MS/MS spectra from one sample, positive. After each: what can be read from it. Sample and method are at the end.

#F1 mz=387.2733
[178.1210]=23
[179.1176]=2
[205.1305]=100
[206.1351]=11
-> Composition C20H36N4NaO2+; not identified further. RT 4.2 min.
Assigned peaks: 178.1210: C9H17NNaO+ | 205.1305: C10H18N2NaO+

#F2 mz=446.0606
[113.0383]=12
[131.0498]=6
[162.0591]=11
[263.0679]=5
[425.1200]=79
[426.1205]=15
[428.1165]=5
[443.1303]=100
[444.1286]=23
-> Unknown. RT 4.4 min.

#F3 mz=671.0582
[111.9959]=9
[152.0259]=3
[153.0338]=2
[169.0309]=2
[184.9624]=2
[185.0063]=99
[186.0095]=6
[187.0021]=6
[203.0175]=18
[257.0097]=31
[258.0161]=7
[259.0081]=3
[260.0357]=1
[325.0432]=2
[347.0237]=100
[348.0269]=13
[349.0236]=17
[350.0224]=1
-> Not annotated. RT 5.4 min.

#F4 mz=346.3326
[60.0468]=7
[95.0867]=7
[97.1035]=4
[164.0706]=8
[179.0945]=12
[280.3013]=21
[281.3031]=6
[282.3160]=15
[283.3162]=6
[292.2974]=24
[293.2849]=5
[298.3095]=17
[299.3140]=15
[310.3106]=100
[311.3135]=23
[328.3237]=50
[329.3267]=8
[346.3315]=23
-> Ion C20H44NO3+, likely [M+H]+ of C20H43NO3; structure open. RT 7.0 min.
Assigned peaks: 280.3013: C19H38N+ loss of CH6O3 | 282.3160: C19H40N+ loss of CH2O2 + H2O | 293.2849: C20H37O+ loss of 2 H2O + NH3 | 298.3095: C19H40NO+ loss of CH4O2 | 310.3106: C20H40NO+ loss of 2 H2O | 346.3315: C20H44NO3+ (precursor)

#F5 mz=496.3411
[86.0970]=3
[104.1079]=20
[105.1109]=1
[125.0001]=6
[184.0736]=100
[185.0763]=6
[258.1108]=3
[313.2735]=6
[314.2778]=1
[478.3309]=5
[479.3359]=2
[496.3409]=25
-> Lipid: LPC 16:0 (C24H50NO7P, [M+H]+). RT 7.0 min.
Assigned peaks: 104.1079: C5H14NO+ | 125.0001: C2H6O4P+ | 184.0736: C5H15NO4P+ | 313.2735: C19H37O3+ | 478.3309: C24H49NO6P+ loss of H2O | 496.3409: C24H51NO7P+ (precursor)

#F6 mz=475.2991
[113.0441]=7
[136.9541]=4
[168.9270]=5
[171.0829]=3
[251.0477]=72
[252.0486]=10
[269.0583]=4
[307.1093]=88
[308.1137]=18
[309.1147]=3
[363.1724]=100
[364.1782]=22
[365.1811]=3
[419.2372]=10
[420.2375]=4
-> Ion C28H44O4P+, likely [M+H]+ of C28H43O4P; structure open. Likely class: Organic phosphoric acids and derivatives. RT 8.4 min.
Assigned peaks: 251.0477: C12H12O4P+ | 307.1093: C16H20O4P+ | 363.1724: C20H28O4P+
Chance of each structure for C28H43O4P [M+H]+: bis(2,4-ditert-butylphenyl) hydrogen phosphate, CC(C)(C)c1ccc(OP(=O)(O)Oc2ccc(C(C)(C)C)cc2C(C)(C)C)c(C(C)(C)C)c1 (30%) | bis(2,6-ditert-butylphenyl) hydrogen phosphate, CC(C)(C)c1cccc(C(C)(C)C)c1OP(=O)(O)Oc1c(C(C)(C)C)cccc1C(C)(C)C (7%) | CC(C)(C)CC(C)(C)c1ccc(OP(=O)(O)Oc2ccc(C(C)(C)CC(C)(C)C)cc2)cc1 (4%) | bis(3,5-ditert-butylphenyl) hydrogen phosphate, CC(C)(C)c1cc(OP(=O)(O)Oc2cc(C(C)(C)C)cc(C(C)(C)C)c2)cc(C(C)(C)C)c1 (3%) | other (56%)

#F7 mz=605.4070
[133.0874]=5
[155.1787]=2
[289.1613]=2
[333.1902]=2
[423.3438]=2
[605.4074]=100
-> Unknown. RT 9.2 min.

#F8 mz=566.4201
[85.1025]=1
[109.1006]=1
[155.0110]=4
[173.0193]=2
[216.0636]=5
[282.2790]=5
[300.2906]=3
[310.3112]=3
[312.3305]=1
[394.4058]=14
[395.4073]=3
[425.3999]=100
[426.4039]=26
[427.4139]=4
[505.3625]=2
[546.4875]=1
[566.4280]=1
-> Level 3: LPE 24:0 | C29H60NO7P | [M+H]+. RT 9.6 min.
Assigned peaks: 216.0636: C5H15NO6P+ | 282.2790: C18H36NO+ | 394.4058: C26H52NO+ | 425.3999: C27H53O3+ | 427.4139: C27H55O3+

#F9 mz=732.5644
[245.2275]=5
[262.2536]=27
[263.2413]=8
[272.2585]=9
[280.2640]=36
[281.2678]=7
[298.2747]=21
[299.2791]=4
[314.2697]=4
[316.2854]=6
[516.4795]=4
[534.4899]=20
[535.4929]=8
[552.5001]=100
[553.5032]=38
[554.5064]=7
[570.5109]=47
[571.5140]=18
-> Ion C40H78NO10+, likely [M+H]+ of C40H77NO10; structure open. Likely class: Sphingolipids. RT 9.6 min.
Assigned peaks: 245.2275: C18H29+ | 262.2536: C18H32N+ | 272.2585: C16H34NO2+ | 280.2640: C18H34NO+ | 298.2747: C18H36NO2+ | 316.2854: C18H38NO3+ | 534.4899: C34H64NO3+ | 552.5001: C34H66NO4+ | 570.5109: C34H68NO5+

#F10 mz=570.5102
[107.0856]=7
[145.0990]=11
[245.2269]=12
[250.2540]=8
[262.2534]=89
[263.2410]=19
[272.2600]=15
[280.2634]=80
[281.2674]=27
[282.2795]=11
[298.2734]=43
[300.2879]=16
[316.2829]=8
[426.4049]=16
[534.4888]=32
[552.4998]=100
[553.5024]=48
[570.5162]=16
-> Composition C34H68NO5+; not identified further. RT 9.6 min.
Assigned peaks: 107.0856: C8H11+ | 245.2269: C18H29+ | 250.2540: C17H32N+ | 262.2534: C18H32N+ | 272.2600: C16H34NO2+ | 280.2634: C18H34NO+ | 282.2795: C18H36NO+ | 298.2734: C18H36NO2+ | 534.4888: C34H64NO3+ loss of 2 H2O | 552.4998: C34H66NO4+ loss of H2O | 570.5162: C34H68NO5+ (precursor)

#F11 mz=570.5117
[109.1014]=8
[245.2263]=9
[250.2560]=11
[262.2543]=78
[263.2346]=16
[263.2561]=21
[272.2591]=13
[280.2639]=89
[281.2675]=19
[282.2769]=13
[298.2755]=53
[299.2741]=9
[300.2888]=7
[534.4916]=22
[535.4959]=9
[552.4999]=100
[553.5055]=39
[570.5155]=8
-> Composition C34H68NO5+; not identified further. RT 9.7 min.
Assigned peaks: 109.1014: C8H13+ | 245.2263: C18H29+ | 262.2543: C18H32N+ | 272.2591: C16H34NO2+ | 280.2639: C18H34NO+ | 298.2755: C18H36NO2+ | 299.2741: C22H35+ | 300.2888: C18H38NO2+ | 552.4999: C34H66NO4+ loss of H2O | 570.5155: C34H68NO5+ (precursor)

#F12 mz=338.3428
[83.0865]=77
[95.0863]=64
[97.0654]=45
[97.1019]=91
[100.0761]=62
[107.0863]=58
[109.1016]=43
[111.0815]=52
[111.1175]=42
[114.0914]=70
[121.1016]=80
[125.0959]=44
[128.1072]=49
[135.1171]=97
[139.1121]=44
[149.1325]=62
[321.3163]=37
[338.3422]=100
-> Composition C22H44NO+; not identified further. Likely class: Fatty Acyls. RT 9.7 min.
Assigned peaks: 83.0865: C6H11+ | 95.0863: C7H11+ | 97.0654: C6H9O+ | 97.1019: C7H13+ | 100.0761: C5H10NO+ | 107.0863: C8H11+ | 109.1016: C8H13+ | 111.0815: C7H11O+ | 111.1175: C8H15+ | 114.0914: C6H12NO+ | 121.1016: C9H13+ | 125.0959: C8H13O+ | 128.1072: C7H14NO+ | 135.1171: C10H15+ | 139.1121: C9H15O+ | 149.1325: C11H17+ | 321.3163: C22H41O+ loss of NH3 | 338.3422: C22H44NO+ (precursor)

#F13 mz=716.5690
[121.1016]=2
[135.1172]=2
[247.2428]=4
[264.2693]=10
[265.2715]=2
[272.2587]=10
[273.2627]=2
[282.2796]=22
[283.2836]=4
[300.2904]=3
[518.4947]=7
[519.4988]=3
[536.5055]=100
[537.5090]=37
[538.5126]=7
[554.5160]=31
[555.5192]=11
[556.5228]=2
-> Ion C40H78NO9+, likely [M+H]+ of C40H77NO9; structure open. Likely class: Sphingolipids. RT 10.1 min.
Assigned peaks: 264.2693: C18H34N+ | 272.2587: C16H34NO2+ | 282.2796: C18H36NO+ | 518.4947: C34H64NO2+ | 536.5055: C34H66NO3+ | 554.5160: C34H68NO4+

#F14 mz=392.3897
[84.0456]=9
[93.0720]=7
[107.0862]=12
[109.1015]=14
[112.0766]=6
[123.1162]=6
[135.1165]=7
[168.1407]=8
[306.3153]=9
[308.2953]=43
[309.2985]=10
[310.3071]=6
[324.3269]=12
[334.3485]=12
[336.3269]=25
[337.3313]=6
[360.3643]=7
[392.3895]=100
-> Level 4: C26H49NO | [M+H]+. RT 10.1 min.
Assigned peaks: 107.0862: C8H11+ | 109.1015: C8H13+ | 112.0766: C6H10NO+ | 123.1162: C9H15+ | 135.1165: C10H15+ | 306.3153: C21H40N+ loss of C5H10O | 308.2953: C20H38NO+ loss of C6H12 | 324.3269: C21H42NO+ loss of C5H8 | 334.3485: C23H44N+ loss of C3H6O | 336.3269: C22H42NO+ loss of C4H8 | 360.3643: C25H46N+ loss of CH4O | 392.3895: C26H50NO+ (precursor)

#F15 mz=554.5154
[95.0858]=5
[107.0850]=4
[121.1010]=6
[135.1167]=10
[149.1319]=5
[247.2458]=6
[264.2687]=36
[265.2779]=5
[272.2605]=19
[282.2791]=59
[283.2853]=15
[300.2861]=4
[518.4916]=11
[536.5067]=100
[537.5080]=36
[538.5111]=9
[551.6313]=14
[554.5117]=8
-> Ion C34H68NO4+, likely [M+H]+ of C34H67NO4; structure open. RT 10.1 min.
Assigned peaks: 95.0858: C7H11+ | 107.0850: C8H11+ | 121.1010: C9H13+ | 135.1167: C10H15+ | 149.1319: C11H17+ | 264.2687: C18H34N+ | 282.2791: C18H36NO+ | 518.4916: C34H64NO2+ loss of 2 H2O | 536.5067: C34H66NO3+ loss of H2O | 554.5117: C34H68NO4+ (precursor)

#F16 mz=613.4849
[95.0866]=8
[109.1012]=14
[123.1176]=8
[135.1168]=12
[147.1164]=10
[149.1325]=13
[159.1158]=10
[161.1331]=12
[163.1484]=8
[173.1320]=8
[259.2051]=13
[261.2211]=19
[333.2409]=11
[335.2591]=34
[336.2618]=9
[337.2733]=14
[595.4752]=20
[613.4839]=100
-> Ion C39H65O5+, likely [M+H]+ of C39H64O5; structure open. Likely class: Glycerolipids. RT 10.2 min.
Assigned peaks: 109.1012: C8H13+ | 123.1176: C9H15+ | 135.1168: C10H15+ | 147.1164: C11H15+ | 149.1325: C11H17+ | 161.1331: C12H17+ | 163.1484: C12H19+ | 173.1320: C13H17+ | 259.2051: C18H27O+ | 261.2211: C18H29O+ | 333.2409: C21H33O3+ | 335.2591: C21H35O3+ | 337.2733: C21H37O3+ | 595.4752: C39H63O4+ loss of H2O | 613.4839: C39H65O5+ (precursor)

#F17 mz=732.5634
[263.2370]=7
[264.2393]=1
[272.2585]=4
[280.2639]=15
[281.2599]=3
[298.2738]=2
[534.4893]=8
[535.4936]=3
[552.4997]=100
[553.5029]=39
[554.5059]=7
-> Ion C40H78NO10+, likely [M+H]+ of C40H77NO10; structure open. Likely class: Sphingolipids. RT 10.2 min.
Assigned peaks: 263.2370: C18H31O+ | 272.2585: C16H34NO2+ | 280.2639: C18H34NO+ | 534.4893: C34H64NO3+ | 552.4997: C34H66NO4+

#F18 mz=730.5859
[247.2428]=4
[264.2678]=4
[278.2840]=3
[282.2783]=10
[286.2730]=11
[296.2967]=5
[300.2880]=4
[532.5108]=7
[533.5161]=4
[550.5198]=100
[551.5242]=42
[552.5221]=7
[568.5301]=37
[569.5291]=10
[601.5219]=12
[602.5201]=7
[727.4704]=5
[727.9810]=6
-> Ion C41H80NO9+, likely [M+H]+ of C41H79NO9; structure open. RT 10.4 min.
Assigned peaks: 282.2783: C18H36NO+ | 286.2730: C17H36NO2+ | 532.5108: C35H66NO2+ | 550.5198: C35H68NO3+ | 568.5301: C35H70NO4+ | 569.5291: C39H69O2+ | 601.5219: C39H69O4+

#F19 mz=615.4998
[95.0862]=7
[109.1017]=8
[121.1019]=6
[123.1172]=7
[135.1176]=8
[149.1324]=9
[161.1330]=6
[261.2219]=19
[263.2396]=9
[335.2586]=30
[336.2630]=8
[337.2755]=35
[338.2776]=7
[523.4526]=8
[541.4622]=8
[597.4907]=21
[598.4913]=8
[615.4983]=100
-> Ion formula probably C39H67O5+. RT 10.5 min.
Assigned peaks: 95.0862: C7H11+ | 109.1017: C8H13+ | 121.1019: C9H13+ | 123.1172: C9H15+ | 135.1176: C10H15+ | 149.1324: C11H17+ | 161.1330: C12H17+ | 261.2219: C18H29O+ | 335.2586: C21H35O3+ | 337.2755: C21H37O3+ | 523.4526: C36H59O2+ loss of C3H8O3 | 541.4622: C36H61O3+ loss of C3H6O2 | 597.4907: C39H65O4+ loss of H2O | 615.4983: C39H67O5+ (precursor)

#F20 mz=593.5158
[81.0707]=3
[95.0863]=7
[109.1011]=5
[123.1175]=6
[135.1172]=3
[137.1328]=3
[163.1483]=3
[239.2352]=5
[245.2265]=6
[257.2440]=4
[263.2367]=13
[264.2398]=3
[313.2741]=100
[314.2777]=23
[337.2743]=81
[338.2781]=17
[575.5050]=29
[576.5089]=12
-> Ion C37H69O5+, likely [M+H]+ of C37H68O5; structure open. Likely class: Glycerolipids. RT 10.6 min.
Assigned peaks: 95.0863: C7H11+ | 109.1011: C8H13+ | 123.1175: C9H15+ | 245.2265: C18H29+ | 263.2367: C18H31O+ | 313.2741: C19H37O3+ | 337.2743: C21H37O3+ | 575.5050: C37H67O4+ loss of H2O

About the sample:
Source given for the study: food metagenome
Mass spectrometer: maXis
Sample: material: onion; method: dilution 1x
Project: GFOP - subsets - Qemistree
